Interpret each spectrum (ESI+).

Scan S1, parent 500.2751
95.086 | 4 "C7H11+"
120.966 | 28
147.116 | 5 "C11H15+"
164.008 | 30 "C2H8NNaO4P+"
175.153 | 4
195.001 | 7
263.235 | 6 "C16H32NaO+"
337.273 | 100 "C21H37O3+"
338.279 | 29
359.255 | 8 "C21H36NaO3+"
457.233 | 46 "C21H39NaO7P+ loss of C2H5N"
458.242 | 9
500.273 | 8 "precursor"
ID: Lipid LPE 18:2 (C23H44NO7P, [M+Na]+); chains and positions are not fixed. RT = 400 s

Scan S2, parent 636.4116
127.039 | 4 "C6H7O3+"
131.085 | 5 "C10H11+"
145.051 | 3
149.098 | 10
161.130 | 7
163.111 | 7 "C11H15O+"
179.051 | 3
180.137 | 3
255.212 | 31 "C19H27+"
256.212 | 6
273.076 | 5 "C15H13O5+"
273.220 | 6
435.273 | 31 "C25H39O6+"
436.279 | 11
487.250 | 8
547.364 | 25 "C32H51O7+ loss of C3H7NO2"
548.364 | 12
558.377 | 4
559.381 | 5
576.390 | 100 "C33H54NO7+ loss of C2H4O2"
577.391 | 42
578.396 | 9
618.398 | 11 "C35H56NO8+ loss of H2O"
619.395 | 4
636.411 | 47 "precursor"
ID: C35H58NO9+; most likely C35H57NO9 as [M+H]+. No structure assigned. Likely class: Steroids and steroid derivatives. RT = 289 s.
Ranked candidates for C35H57NO9 [M+H]+: 19% CC(=O)OC1CC(C)CNC12OC1CC3C4CCC5CC(OC6OC(CO)C(O)C(O)C6O)CCC5(C)C4CCC3(C)C1C2C (in silico); 81% something else

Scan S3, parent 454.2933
239.235 | 6
282.279 | 17 "C18H36NO+"
283.284 | 4
313.274 | 100 "C19H37O3+"
314.276 | 19
ID: Level 3: LPE 16:0 | C21H44NO7P | [M+H]+. RT = 418 s

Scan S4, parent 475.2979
147.121 | 4
175.018 | 4
251.046 | 100 "C12H12O4P+"
252.050 | 13
307.110 | 100 "C16H20O4P+"
308.112 | 17
363.172 | 73 "C20H28O4P+"
364.176 | 20
419.235 | 8 "C24H36O4P+ loss of C4H8"
ID: C28H44O4P+; most likely C28H43O4P as [M+H]+. No structure assigned. Likely class: Organic phosphoric acids and derivatives. RT = 491 s.
Ranked candidates for C28H43O4P [M+H]+: 30% bis(2,4-ditert-butylphenyl) hydrogen phosphate, CC(C)(C)c1ccc(OP(=O)(O)Oc2ccc(C(C)(C)C)cc2C(C)(C)C)c(C(C)(C)C)c1; 7% bis(2,6-ditert-butylphenyl) hydrogen phosphate, CC(C)(C)c1cccc(C(C)(C)C)c1OP(=O)(O)Oc1c(C(C)(C)C)cccc1C(C)(C)C; 4% CC(C)(C)CC(C)(C)c1ccc(OP(=O)(O)Oc2ccc(C(C)(C)CC(C)(C)C)cc2)cc1; 3% bis(3,5-ditert-butylphenyl) hydrogen phosphate, CC(C)(C)c1cc(OP(=O)(O)Oc2cc(C(C)(C)C)cc(C(C)(C)C)c2)cc(C(C)(C)C)c1; 56% something else

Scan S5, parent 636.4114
131.086 | 4
147.116 | 3
149.096 | 13 "C10H13O+"
161.133 | 8 "C12H17+"
163.112 | 6 "C11H15O+"
255.211 | 39 "C19H27+"
256.214 | 8
273.221 | 6 "C19H29O+"
435.275 | 29 "C25H39O6+"
436.278 | 8
547.363 | 16 "C32H51O7+ loss of C3H7NO2"
548.366 | 6
558.380 | 7 "C33H52NO6+ loss of C2H6O3"
559.377 | 4
576.390 | 100 "C33H54NO7+ loss of C2H4O2"
577.394 | 41
578.397 | 7
618.400 | 10 "C35H56NO8+ loss of H2O"
619.403 | 5
636.410 | 46 "precursor"
ID: C35H58NO9+; most likely C35H57NO9 as [M+H]+. No structure assigned. Likely class: Steroids and steroid derivatives. RT = 271 s.
Ranked candidates for C35H57NO9 [M+H]+: 19% CC(=O)OC1CC(C)CNC12OC1CC3C4CCC5CC(OC6OC(CO)C(O)C(O)C6O)CCC5(C)C4CCC3(C)C1C2C (in silico); 81% something else

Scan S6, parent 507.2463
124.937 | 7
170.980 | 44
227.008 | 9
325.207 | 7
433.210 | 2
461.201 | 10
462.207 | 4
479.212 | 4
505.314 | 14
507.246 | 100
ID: Not annotated. RT = 444 s

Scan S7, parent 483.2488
93.069 | 5 "C7H9+"
95.086 | 15 "C7H11+"
109.101 | 7 "C8H13+"
121.103 | 10
148.998 | 100 "C2H7NaO4P+"
149.131 | 7
155.012 | 7
167.007 | 7
261.218 | 6
313.274 | 38 "C19H37O3+"
314.276 | 9
335.258 | 84 "C21H35O3+"
336.264 | 24
337.266 | 10
339.290 | 5 "C21H39O3+"
357.242 | 7
483.249 | 26 "precursor"
ID: C23H41NaO7P+; most likely C23H41O7P as [M+Na]+. No structure assigned. Likely class: Glycerophospholipids. RT = 422 s.
Ranked candidates for C23H41O7P [M+Na]+: 43% CCC=CCC=CCC=CCCCCCCCC(=O)OCC(O)COP(=O)(O)OCC; 3% CCC=CCC=CCC=CCCCCCCCC(=O)OC(CO)COP(=O)(O)OCC (in silico); 54% something else

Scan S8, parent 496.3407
86.097 | 4 "C5H12N+"
104.107 | 21 "C5H14NO+"
125.000 | 9 "C2H6O4P+"
184.074 | 100 "C5H15NO4P+"
185.077 | 6
313.274 | 5 "C19H37O3+"
478.329 | 4 "C24H49NO6P+ loss of H2O"
496.340 | 17 "precursor"
ID: LPC 16:0, C24H50NO7P, [M+H]+; lysophosphatidylcholine by its class-specific fragments. The spectrum gives chain length, not branching or attachment site. RT = 421 s

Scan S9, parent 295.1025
69.036 | 14
71.013 | 17 "C3H3O2+"
73.029 | 25 "C3H5O2+"
85.029 | 77 "C4H5O2+"
87.045 | 5
97.029 | 100 "C5H5O2+"
98.033 | 4
99.045 | 7
103.039 | 7 "C4H7O3+"
109.028 | 10 "C6H5O2+"
115.039 | 95 "C5H7O3+"
127.040 | 17 "C6H7O3+"
133.050 | 42 "C5H9O4+"
145.050 | 37 "C6H9O4+"
ID: Ion formula C11H19O9+; adduct and structure open. RT = 269 s

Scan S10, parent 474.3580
120.079 | 6
121.100 | 6
127.036 | 5
131.086 | 6 "C10H11+"
135.117 | 6 "C10H15+"
145.102 | 6 "C11H13+"
147.044 | 7 "C9H7O2+"
149.098 | 15
161.133 | 15 "C12H17+"
163.111 | 5 "C11H15O+"
175.146 | 5
179.034 | 48 "C9H7O4+"
255.208 | 11
256.212 | 5
273.222 | 58 "C19H29O+"
299.093 | 11
385.307 | 17
396.326 | 15 "C27H42NO+ loss of C2H6O3"
397.330 | 7
412.329 | 5
414.338 | 100 "C27H44NO2+ loss of C2H4O2"
415.338 | 18
416.343 | 6
456.344 | 9
474.357 | 22 "precursor"
ID: Ion formula C29H48NO4+; adduct and structure open. Likely class: Steroids and steroid derivatives. RT = 275 s

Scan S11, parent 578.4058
91.039 | 1
114.091 | 2 "C6H12NO+"
124.112 | 1 "C8H14N+"
126.128 | 1 "C8H16N+"
145.050 | 1 "C6H9O4+"
145.101 | 1 "C11H13+"
147.117 | 2 "C11H15+"
159.117 | 1 "C12H15+"
161.133 | 5 "C12H17+"
162.135 | 1
173.133 | 1
255.211 | 15 "C19H27+"
256.215 | 3
273.221 | 2 "C19H29O+"
435.275 | 4 "C25H39O6+"
436.278 | 1
560.395 | 9 "C33H54NO6+ loss of H2O"
561.397 | 4
562.400 | 1
578.406 | 100 "precursor"
ID: Ion formula C33H56NO7+; adduct and structure open. Likely class: Steroids and steroid derivatives. RT = 272 s

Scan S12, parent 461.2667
81.071 | 4
93.070 | 6 "C7H9+"
95.085 | 9 "C7H11+"
98.985 | 14 "H4O4P+"
105.069 | 4
107.087 | 5
109.101 | 6 "C8H13+"
119.085 | 6 "C9H11+"
121.102 | 10 "C9H13+"
123.118 | 3
127.016 | 13 "C2H8O4P+"
131.087 | 3
135.116 | 8 "C10H15+"
137.131 | 4
145.102 | 4
147.118 | 6 "C11H15+"
149.130 | 6
155.011 | 10 "C3H8O5P+"
183.042 | 6 "C5H12O5P+"
201.052 | 9 "C5H14O6P+"
261.219 | 8
335.258 | 100 "C21H35O3+"
336.262 | 29
338.279 | 3
ID: C23H42O7P+; most likely C23H41O7P as [M+H]+. No structure assigned. Likely class: Glycerophospholipids. RT = 421 s.
Ranked candidates for C23H41O7P [M+H]+: 44% CCC=CCC=CCC=CCCCCCCCC(=O)OCC(O)COP(=O)(O)OCC; 4% CCC=CCC=CCC=CCCCCCCCC(=O)OC(CO)COP(=O)(O)OCC (in silico); 52% something else

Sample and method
Source given for the study: food metagenome
Acquired on: maXis
Material: tomato
Method: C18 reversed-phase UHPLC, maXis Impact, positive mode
Extract: ethanol
Time: Day 1
Study: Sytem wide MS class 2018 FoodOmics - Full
